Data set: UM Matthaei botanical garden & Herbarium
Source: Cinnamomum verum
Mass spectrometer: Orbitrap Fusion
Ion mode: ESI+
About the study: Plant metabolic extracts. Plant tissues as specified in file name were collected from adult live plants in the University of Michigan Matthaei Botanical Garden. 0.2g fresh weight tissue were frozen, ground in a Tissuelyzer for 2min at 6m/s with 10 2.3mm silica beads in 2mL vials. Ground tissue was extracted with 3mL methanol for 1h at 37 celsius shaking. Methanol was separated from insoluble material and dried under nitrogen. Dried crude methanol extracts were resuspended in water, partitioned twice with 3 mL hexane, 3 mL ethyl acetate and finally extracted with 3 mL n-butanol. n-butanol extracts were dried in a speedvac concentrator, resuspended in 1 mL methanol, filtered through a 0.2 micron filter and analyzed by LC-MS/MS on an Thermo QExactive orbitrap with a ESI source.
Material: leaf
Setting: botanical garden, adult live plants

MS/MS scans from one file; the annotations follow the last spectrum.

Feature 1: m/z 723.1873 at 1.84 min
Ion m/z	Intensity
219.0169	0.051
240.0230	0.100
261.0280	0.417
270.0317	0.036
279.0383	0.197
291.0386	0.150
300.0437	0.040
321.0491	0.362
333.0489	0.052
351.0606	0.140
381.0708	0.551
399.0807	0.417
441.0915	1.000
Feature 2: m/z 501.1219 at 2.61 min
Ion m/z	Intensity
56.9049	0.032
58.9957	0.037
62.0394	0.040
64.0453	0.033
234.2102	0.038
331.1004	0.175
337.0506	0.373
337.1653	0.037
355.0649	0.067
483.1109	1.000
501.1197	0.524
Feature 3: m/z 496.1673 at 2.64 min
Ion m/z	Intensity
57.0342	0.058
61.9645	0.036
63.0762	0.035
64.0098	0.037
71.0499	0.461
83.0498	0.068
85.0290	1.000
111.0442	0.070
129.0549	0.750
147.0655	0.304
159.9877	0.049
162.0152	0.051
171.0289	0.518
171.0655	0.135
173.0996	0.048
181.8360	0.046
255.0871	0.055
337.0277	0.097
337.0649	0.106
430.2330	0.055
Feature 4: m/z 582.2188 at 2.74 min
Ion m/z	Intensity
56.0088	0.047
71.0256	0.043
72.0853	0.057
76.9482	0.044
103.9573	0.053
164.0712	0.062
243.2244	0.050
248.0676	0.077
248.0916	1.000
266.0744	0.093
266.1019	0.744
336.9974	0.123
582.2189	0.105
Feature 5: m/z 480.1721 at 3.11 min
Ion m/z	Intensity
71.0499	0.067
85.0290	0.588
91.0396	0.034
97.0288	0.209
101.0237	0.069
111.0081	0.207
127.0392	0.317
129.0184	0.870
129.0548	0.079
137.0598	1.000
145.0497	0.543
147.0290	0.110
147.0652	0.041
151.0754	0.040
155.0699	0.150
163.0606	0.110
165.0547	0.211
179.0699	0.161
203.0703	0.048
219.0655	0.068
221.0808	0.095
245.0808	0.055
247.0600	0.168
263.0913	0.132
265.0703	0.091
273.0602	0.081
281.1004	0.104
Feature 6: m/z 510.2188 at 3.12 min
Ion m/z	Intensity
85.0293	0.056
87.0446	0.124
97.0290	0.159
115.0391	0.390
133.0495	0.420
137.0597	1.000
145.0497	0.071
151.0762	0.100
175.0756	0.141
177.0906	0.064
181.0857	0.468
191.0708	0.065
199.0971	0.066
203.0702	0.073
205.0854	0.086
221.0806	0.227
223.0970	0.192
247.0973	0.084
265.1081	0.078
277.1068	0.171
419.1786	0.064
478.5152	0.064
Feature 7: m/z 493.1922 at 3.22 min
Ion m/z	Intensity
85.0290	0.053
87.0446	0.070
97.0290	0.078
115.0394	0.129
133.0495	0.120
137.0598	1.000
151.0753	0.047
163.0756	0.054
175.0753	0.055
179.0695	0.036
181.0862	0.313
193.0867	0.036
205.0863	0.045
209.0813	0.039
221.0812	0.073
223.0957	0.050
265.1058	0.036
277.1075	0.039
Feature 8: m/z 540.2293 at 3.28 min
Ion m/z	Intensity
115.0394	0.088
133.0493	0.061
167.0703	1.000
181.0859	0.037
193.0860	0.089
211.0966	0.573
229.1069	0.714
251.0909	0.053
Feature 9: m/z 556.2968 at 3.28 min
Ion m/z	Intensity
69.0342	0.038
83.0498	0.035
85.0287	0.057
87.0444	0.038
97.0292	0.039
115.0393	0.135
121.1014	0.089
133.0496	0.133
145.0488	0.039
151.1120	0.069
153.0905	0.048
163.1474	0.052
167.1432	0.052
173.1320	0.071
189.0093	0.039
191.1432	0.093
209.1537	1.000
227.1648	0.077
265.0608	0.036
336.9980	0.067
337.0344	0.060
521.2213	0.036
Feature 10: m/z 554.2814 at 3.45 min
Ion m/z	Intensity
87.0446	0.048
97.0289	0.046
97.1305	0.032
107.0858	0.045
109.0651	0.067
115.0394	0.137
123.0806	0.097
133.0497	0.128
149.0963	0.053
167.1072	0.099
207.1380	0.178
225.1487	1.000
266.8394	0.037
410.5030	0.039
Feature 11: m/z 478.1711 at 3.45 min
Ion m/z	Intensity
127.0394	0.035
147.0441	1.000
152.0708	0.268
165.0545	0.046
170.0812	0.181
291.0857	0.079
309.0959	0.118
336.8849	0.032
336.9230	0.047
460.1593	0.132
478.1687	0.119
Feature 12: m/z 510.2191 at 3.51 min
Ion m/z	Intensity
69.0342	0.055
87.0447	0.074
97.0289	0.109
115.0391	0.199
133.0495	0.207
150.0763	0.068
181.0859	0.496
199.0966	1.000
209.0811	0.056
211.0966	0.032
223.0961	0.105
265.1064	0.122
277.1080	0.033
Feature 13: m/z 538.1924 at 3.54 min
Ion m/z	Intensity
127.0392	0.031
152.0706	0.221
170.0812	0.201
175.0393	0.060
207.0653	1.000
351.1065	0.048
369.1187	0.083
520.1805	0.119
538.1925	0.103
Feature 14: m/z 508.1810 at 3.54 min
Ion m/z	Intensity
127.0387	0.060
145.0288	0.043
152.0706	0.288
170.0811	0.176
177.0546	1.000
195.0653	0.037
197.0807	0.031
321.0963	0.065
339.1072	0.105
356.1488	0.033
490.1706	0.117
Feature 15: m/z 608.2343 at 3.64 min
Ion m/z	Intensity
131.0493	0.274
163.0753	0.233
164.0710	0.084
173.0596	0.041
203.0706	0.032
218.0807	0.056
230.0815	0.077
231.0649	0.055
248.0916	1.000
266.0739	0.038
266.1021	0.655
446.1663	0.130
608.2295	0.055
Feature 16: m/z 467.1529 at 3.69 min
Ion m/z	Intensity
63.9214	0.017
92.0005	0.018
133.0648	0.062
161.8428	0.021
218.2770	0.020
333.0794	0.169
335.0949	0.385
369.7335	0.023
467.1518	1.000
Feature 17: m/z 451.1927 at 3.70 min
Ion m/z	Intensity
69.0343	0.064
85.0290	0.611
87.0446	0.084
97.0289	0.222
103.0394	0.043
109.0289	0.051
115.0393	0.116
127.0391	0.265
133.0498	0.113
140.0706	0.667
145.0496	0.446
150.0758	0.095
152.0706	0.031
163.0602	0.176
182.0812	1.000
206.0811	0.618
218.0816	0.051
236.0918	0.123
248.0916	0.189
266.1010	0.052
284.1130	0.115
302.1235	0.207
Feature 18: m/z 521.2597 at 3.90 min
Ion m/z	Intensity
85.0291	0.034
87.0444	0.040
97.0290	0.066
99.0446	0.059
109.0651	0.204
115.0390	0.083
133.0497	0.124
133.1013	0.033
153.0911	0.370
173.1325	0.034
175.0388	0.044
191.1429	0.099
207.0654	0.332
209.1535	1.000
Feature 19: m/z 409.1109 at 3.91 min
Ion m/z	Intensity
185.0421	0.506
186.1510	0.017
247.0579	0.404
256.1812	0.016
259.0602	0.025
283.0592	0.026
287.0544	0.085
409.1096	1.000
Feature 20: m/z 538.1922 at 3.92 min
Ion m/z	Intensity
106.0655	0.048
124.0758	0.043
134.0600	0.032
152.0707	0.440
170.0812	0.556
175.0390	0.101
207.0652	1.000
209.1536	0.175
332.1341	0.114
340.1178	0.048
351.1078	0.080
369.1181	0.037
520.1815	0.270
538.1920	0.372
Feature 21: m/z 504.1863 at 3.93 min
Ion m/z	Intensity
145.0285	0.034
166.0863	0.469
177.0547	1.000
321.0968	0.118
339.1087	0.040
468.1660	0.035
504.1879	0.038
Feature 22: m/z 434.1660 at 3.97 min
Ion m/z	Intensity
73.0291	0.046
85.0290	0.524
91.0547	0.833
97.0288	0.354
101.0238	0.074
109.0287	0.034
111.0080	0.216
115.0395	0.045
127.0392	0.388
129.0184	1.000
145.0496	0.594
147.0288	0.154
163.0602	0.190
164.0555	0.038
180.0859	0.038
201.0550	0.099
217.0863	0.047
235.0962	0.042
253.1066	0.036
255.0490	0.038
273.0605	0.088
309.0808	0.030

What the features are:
1 (723.1873): C23H39N4O20S+ fits the precursor and fragments; [M+H]+ of C23H38N4O20S. Structure not assigned.
Fragment ions: 219.0169 = C4H11O8S+
2 (501.1219): C19H26NaO14+; most likely C19H26O14 as [M+Na]+. No structure assigned. This ion alone may not settle the call.
Fragment ions: 331.1004 = C12H20NaO9+; 355.0649 = C13H16NaO10+; 483.1109 = C19H24NaO13+ (loss of H2O); 501.1197 = C19H26NaO14+ precursor
3 (496.1673): C19H30NO14+; most likely C19H26O14 as [M+NH4]+. No structure assigned.
Fragment ions: 57.0342 = C3H5O+; 71.0499 = C4H7O+; 83.0498 = C5H7O+; 85.0290 = C4H5O2+; 111.0442 = C6H7O2+; 129.0549 = C6H9O3+; 147.0655 = C6H11O4+; 159.9877 = C4H2NO6+; 171.0289 = C7H7O5+; 171.0655 = C8H11O4+; 255.0871 = C12H15O6+; 337.0649 = C11H15NO11+•
Structure candidates for C19H26O14 [M+NH4]+, most likely first: CC1OC(OCC2OC(OC(=O)c3cc(O)c(O)c(O)c3)C(O)C(O)C2O)C(O)C(O)C1O 0.09; CC1OC(OC2C(Oc3cc(O)c(C(=O)O)c(O)c3)OC(CO)C(O)C2O)C(O)C(O)C1O 0.05; none of these 0.86
4 (582.2188): No confident match or formula.
5 (480.1721): C19H30NO13+; most likely C19H26O13 as [M+NH4]+. No structure assigned. Likely class: Organooxygen compounds.
Fragment ions: 71.0499 = C4H7O+; 85.0290 = C4H5O2+; 97.0288 = C5H5O2+; 101.0237 = C4H5O3+; 111.0081 = C5H3O3+; 127.0392 = C6H7O3+; 129.0184 = C5H5O4+; 129.0548 = C6H9O3+; 137.0598 = C8H9O2+; 145.0497 = C6H9O4+; 147.0290 = C5H7O5+; 147.0652 = C6H11O4+; 151.0754 = C9H11O2+; 155.0699 = C8H11O3+; 163.0606 = C6H11O5+; 165.0547 = C9H9O3+; 179.0699 = C10H11O3+; 203.0703 = C12H11O3+; 219.0655 = C12H11O4+; 221.0808 = C12H13O4+; 245.0808 = C14H13O4+; 247.0600 = C13H11O5+; 263.0913 = C14H15O5+; 273.0602 = C11H13O8+
6 (510.2188): C21H36NO13+; most likely C21H32O13 as [M+NH4]+. No structure assigned.
Fragment ions: 85.0293 = C4H5O2+; 87.0446 = C4H7O2+; 97.0290 = C5H5O2+; 115.0391 = C5H7O3+; 133.0495 = C5H9O4+; 137.0597 = C8H9O2+; 145.0497 = C6H9O4+; 151.0762 = C9H11O2+; 175.0756 = C11H11O2+; 177.0906 = C11H13O2+; 181.0857 = C10H13O3+; 191.0708 = C11H11O3+; 199.0971 = C10H15O4+; 203.0702 = C12H11O3+; 205.0854 = C12H13O3+; 221.0806 = C12H13O4+; 223.0970 = C12H15O4+; 247.0973 = C14H15O4+; 265.1081 = C14H17O5+; 277.1068 = C15H17O5+
7 (493.1922): Ion formula C21H33O13+; adduct and structure open. This ion alone may not settle the call.
Fragment ions: 85.0290 = C4H5O2+; 87.0446 = C4H7O2+; 97.0290 = C5H5O2+; 115.0394 = C5H7O3+; 133.0495 = C5H9O4+; 137.0598 = C8H9O2+; 151.0753 = C9H11O2+; 163.0756 = C10H11O2+; 175.0753 = C11H11O2+; 181.0862 = C10H13O3+; 205.0863 = C12H13O3+; 221.0812 = C12H13O4+; 223.0957 = C12H15O4+
8 (540.2293): Ion formula C22H38NO14+; adduct and structure open.
Fragment ions: 115.0394 = C5H7O3+; 133.0493 = C5H9O4+; 167.0703 = C9H11O3+; 193.0860 = C11H13O3+; 211.0966 = C11H15O4+; 229.1069 = C11H17O5+; 251.0909 = C13H15O5+
9 (556.2968): Ion formula probably C24H46NO13+.
Fragment ions: 85.0287 = C4H5O2+; 115.0393 = C5H7O3+; 121.1014 = C9H13+; 133.0496 = C5H9O4+; 151.1120 = C10H15O+; 153.0905 = C9H13O2+; 163.1474 = C12H19+; 167.1432 = C11H19O+; 173.1320 = C13H17+; 191.1432 = C13H19O+; 209.1537 = C13H21O2+; 227.1648 = C13H23O3+
10 (554.2814): C24H44NO13+; most likely C24H40O13 as [M+NH4]+. No structure assigned.
Fragment ions: 87.0446 = C4H7O2+; 97.0289 = C5H5O2+; 107.0858 = C8H11+; 109.0651 = C7H9O+; 115.0394 = C5H7O3+; 123.0806 = C8H11O+; 133.0497 = C5H9O4+; 149.0963 = C10H13O+; 167.1072 = C10H15O2+; 207.1380 = C13H19O2+; 225.1487 = C13H21O3+
11 (478.1711): Ion formula C23H28NO10+; adduct and structure open.
Fragment ions: 147.0441 = C9H7O2+; 152.0708 = C8H10NO2+; 165.0545 = C9H9O3+; 170.0812 = C8H12NO3+; 291.0857 = C15H15O6+; 309.0959 = C15H17O7+; 460.1593 = C23H26NO9+ (loss of H2O); 478.1687 = C23H28NO10+ precursor
12 (510.2191): C21H36NO13+; most likely C21H32O13 as [M+NH4]+. No structure assigned.
Fragment ions: 69.0342 = C4H5O+; 87.0447 = C4H7O2+; 97.0289 = C5H5O2+; 115.0391 = C5H7O3+; 133.0495 = C5H9O4+; 150.0763 = C5H12NO4+; 181.0859 = C10H13O3+; 199.0966 = C10H15O4+; 209.0811 = C11H13O4+; 223.0961 = C12H15O4+; 265.1064 = C14H17O5+
13 (538.1924): C25H32NO12+; most likely C25H31NO12 as [M+H]+. No structure assigned.
Fragment ions: 152.0706 = C8H10NO2+; 170.0812 = C8H12NO3+; 175.0393 = C10H7O3+; 207.0653 = C11H11O4+; 351.1065 = C17H19O8+; 369.1187 = C17H21O9+; 520.1805 = C25H30NO11+ (loss of H2O); 538.1925 = C25H32NO12+ precursor
Structure candidates for C25H31NO12 [M+H]+, most likely first: COc1cc(C=CC(=O)OCC2OC(OCc3cnc(C)c(O)c3CO)C(O)C(O)C2O)cc(OC)c1O (in silico) 0.19; none of these 0.81
14 (508.1810): Ion formula C24H30NO11+; adduct and structure open.
Fragment ions: 127.0387 = C6H7O3+; 145.0288 = C9H5O2+; 152.0706 = C8H10NO2+; 170.0811 = C8H12NO3+; 177.0546 = C10H9O3+; 321.0963 = C16H17O7+; 339.1072 = C16H19O8+; 490.1706 = C24H28NO10+ (loss of H2O)
15 (608.2343): Ion formula C29H38NO13+; adduct and structure open.
Fragment ions: 131.0493 = C9H7O+; 163.0753 = C10H11O2+; 164.0710 = C9H10NO2+; 173.0596 = C11H9O2+; 218.0807 = C12H12NO3+; 230.0815 = C13H12NO3+; 231.0649 = C13H11O4+; 248.0916 = C13H14NO4+; 266.1021 = C13H16NO5+; 446.1663 = C19H28NO11+; 608.2295 = C29H38NO13+ precursor
16 (467.1529): C20H28NaO11+; most likely C20H28O11 as [M+Na]+. No structure assigned. Likely class: Fatty Acyls.
Fragment ions: 133.0648 = C9H9O+; 333.0794 = C11H18NaO10+; 335.0949 = C11H20NaO10+; 467.1518 = C20H28NaO11+ precursor
Structure candidates for C20H28O11 [M+Na]+, most likely first: Oc1ccc(C=CCOC2OC(COC3OCC(O)C(O)C3O)C(O)C(O)C2O)cc1 0.09; OCC1(O)COC(OCC2OC(OCC=Cc3ccc(O)cc3)C(O)C(O)C2O)C1O (in silico) 0.03; none of these 0.88
17 (451.1927): C18H31N2O11+; most likely C18H27NO11 as [M+NH4]+. No structure assigned.
Fragment ions: 69.0343 = C4H5O+; 85.0290 = C4H5O2+; 87.0446 = C4H7O2+; 97.0289 = C5H5O2+; 103.0394 = C4H7O3+; 109.0289 = C6H5O2+; 115.0393 = C5H7O3+; 127.0391 = C6H7O3+; 133.0498 = C5H9O4+; 140.0706 = C7H10NO2+; 145.0496 = C6H9O4+; 150.0758 = C5H12NO4+; 163.0602 = C6H11O5+; 182.0812 = C9H12NO3+; 206.0811 = C11H12NO3+; 218.0816 = C12H12NO3+; 236.0918 = C12H14NO4+; 248.0916 = C13H14NO4+; 284.1130 = C13H18NO6+; 302.1235 = C13H20NO7+
18 (521.2597): Ion formula C24H41O12+; adduct and structure open.
Fragment ions: 87.0444 = C4H7O2+; 97.0290 = C5H5O2+; 99.0446 = C5H7O2+; 109.0651 = C7H9O+; 115.0390 = C5H7O3+; 133.0497 = C5H9O4+; 153.0911 = C9H13O2+; 175.0388 = C10H7O3+; 191.1429 = C13H19O+; 207.0654 = C11H11O4+; 209.1535 = C13H21O2+
19 (409.1109): C17H22NaO10+; most likely C17H22O10 as [M+Na]+. No structure assigned.
Fragment ions: 185.0421 = C6H10NaO5+; 247.0579 = C11H12NaO5+; 259.0602 = C14H11O5+; 409.1096 = C17H22NaO10+ precursor
20 (538.1922): C25H32NO12+; most likely C25H31NO12 as [M+H]+. No structure assigned.
Fragment ions: 106.0655 = C7H8N+; 124.0758 = C7H10NO+; 152.0707 = C8H10NO2+; 170.0812 = C8H12NO3+; 175.0390 = C10H7O3+; 207.0652 = C11H11O4+; 209.1536 = C13H21O2+; 332.1341 = C14H22NO8+; 340.1178 = C19H18NO5+; 351.1078 = C17H19O8+; 520.1815 = C25H30NO11+ (loss of H2O); 538.1920 = C25H32NO12+ precursor
Structure candidates for C25H31NO12 [M+H]+, most likely first: COc1cc(C=CC(=O)OCC2OC(OCc3cnc(C)c(O)c3CO)C(O)C(O)C2O)cc(OC)c1O (in silico) 0.19; none of these 0.81
21 (504.1863): Ion formula C25H30NO10+; adduct and structure open.
Fragment ions: 166.0863 = C9H12NO2+; 177.0547 = C10H9O3+; 321.0968 = C16H17O7+; 504.1879 = C25H30NO10+ precursor
22 (434.1660): Level 3: related to the [M+NH4]+ ion of Benzyl gentiobioside, OCC1OC(OCC2OC(OCc3ccccc3)C(O)C(O)C2O)C(O)C(O)C1O, with -CH4 (-16.0313 Da). Formula C18H24O11, [M+NH4]+. Treat the relationship as a lead only.
Fragment ions: 73.0291 = C3H5O2+; 85.0290 = C4H5O2+; 91.0547 = C7H7+; 97.0288 = C5H5O2+; 101.0238 = C4H5O3+; 109.0287 = C6H5O2+; 111.0080 = C5H3O3+; 115.0395 = C5H7O3+; 127.0392 = C6H7O3+; 129.0184 = C5H5O4+; 145.0496 = C6H9O4+; 147.0288 = C5H7O5+; 163.0602 = C6H11O5+; 164.0555 = C5H10NO5+; 180.0859 = C6H14NO5+; 201.0550 = C12H9O3+; 217.0863 = C13H13O3+; 235.0962 = C13H15O4+; 253.1066 = C13H17O5+; 255.0490 = C11H11O7+; 273.0605 = C11H13O8+; 309.0808 = C11H17O10+
